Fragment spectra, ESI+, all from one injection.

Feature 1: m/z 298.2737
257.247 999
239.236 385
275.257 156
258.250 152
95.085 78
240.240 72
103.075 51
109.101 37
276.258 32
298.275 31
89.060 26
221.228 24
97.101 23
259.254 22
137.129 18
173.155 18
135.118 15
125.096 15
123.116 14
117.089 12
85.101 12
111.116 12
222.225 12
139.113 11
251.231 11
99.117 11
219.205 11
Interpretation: The ion is C18H36NO2+. Confidence 0.95. tR 459 s.
Peaks: 95.085 C7H11+; 103.075 C5H11O2+; 239.236 C16H31O+; 257.247 C16H33O2+; 298.275 C18H36NO2+ (precursor)

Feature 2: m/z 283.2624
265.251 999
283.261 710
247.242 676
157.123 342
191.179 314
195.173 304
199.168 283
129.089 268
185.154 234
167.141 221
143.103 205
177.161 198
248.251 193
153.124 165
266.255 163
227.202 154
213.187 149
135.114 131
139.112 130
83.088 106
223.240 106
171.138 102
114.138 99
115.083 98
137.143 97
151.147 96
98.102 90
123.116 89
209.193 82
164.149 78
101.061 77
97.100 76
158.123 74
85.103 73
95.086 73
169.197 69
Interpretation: The ion is C18H35O2+. Confidence 1.00. tR 464 s.
Peaks: 95.086 C7H11+; 97.100 C7H13+; 101.061 C5H9O2+; 123.116 C9H15+; 139.112 C9H15O+; 151.147 C11H19+; 157.123 C9H17O2+; 167.141 C11H19O+; 171.138 C10H19O2+; 185.154 C11H21O2+; 195.173 C13H23O+; 199.168 C12H23O2+; 227.202 C14H27O2+; 247.242 C18H31+; 265.251 C18H33O+; 283.261 C18H35O2+ (precursor)

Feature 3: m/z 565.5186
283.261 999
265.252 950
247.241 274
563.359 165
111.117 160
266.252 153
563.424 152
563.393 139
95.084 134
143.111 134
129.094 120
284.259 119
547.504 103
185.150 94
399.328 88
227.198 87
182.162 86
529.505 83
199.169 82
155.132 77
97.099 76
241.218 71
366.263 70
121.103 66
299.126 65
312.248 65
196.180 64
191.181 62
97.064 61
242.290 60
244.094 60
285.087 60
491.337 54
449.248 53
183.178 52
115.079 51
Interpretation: The ion is C36H69O4+. Confidence 0.99. tR 469 s.
Peaks: 97.064 C6H9O+; 111.117 C8H15+; 199.169 C12H23O2+; 247.241 C18H31+; 265.252 C18H33O+; 283.261 C18H35O2+; 547.504 C36H67O3+

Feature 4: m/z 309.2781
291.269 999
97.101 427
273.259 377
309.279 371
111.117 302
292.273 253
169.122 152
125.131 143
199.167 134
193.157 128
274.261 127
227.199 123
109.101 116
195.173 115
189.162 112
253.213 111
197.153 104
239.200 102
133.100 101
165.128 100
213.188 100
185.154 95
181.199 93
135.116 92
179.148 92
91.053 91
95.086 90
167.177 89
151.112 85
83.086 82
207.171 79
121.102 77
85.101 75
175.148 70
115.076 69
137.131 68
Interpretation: The ion is C20H37O2+. Confidence 1.00. tR 477 s.
Peaks: 83.086 C6H11+; 85.101 C6H13+; 91.053 C7H7+; 95.086 C7H11+; 97.101 C7H13+; 109.101 C8H13+; 111.117 C8H15+; 115.076 C6H11O2+; 121.102 C9H13+; 125.131 C9H17+; 133.100 C10H13+; 135.116 C10H15+; 151.112 C10H15O+; 165.128 C11H17O+; 169.122 C10H17O2+; 185.154 C11H21O2+; 193.157 C13H21O+; 195.173 C13H23O+; 197.153 C12H21O2+; 227.199 C14H27O2+; 239.200 C15H27O2+; 273.259 C20H33+; 291.269 C20H35O+; 309.279 C20H37O2+ (precursor)

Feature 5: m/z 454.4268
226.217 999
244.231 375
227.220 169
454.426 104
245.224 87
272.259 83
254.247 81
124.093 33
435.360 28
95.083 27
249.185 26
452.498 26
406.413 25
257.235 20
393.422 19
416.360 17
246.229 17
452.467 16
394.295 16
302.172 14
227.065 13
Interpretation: Ion C28H56NO3+, likely [M+H]+ of C28H55NO3; structure open. Likely class: Fatty Acyls. Confidence 0.97. tR 551 s.
Structure candidates for C28H55NO3 [M+H]+, most likely first: CCCCCCCCCCCCCC(=O)OCCNC(=O)CCCCCCCCCCC (in silico) 0.16; N-dodecanoyl-N-(2-hydroxyethyl)tetradecanamide, CCCCCCCCCCCCCC(=O)N(CCO)C(=O)CCCCCCCCCCC 0.04; something else 0.80
Peaks: 226.217 C14H28NO+; 245.224 C18H29+; 254.247 C16H32NO+; 272.259 C16H34NO2+; 454.426 C28H56NO3+ (precursor)

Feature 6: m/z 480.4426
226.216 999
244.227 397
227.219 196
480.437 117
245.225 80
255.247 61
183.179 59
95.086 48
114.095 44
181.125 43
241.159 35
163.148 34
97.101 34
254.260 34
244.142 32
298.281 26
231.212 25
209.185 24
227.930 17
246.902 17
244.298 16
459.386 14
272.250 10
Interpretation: The ion is C30H58NO3+. Confidence 0.98. tR 557 s.
Peaks: 95.086 C7H11+; 226.216 C14H28NO+; 244.227 C14H30NO2+; 245.225 C18H29+; 480.437 C30H58NO3+ (precursor)

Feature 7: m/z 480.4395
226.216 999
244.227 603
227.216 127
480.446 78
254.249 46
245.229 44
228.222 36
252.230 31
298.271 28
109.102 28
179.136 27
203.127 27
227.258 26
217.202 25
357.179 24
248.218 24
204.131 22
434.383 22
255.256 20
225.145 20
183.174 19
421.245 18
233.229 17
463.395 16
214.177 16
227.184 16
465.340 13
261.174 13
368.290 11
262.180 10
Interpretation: The ion is C30H58NO3+. Confidence 0.98. tR 559 s.
Peaks: 226.216 C14H28NO+; 244.227 C14H30NO2+; 254.249 C16H32NO+; 480.446 C30H58NO3+ (precursor)

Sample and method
Sample origin: Homo sapiens
Instrument: maXis
Preparation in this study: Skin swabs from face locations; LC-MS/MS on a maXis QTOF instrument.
Sample: treatment: Colgate facial cleanser; time: day 14, 84 hours after use; material: facial skin swab
Dataset: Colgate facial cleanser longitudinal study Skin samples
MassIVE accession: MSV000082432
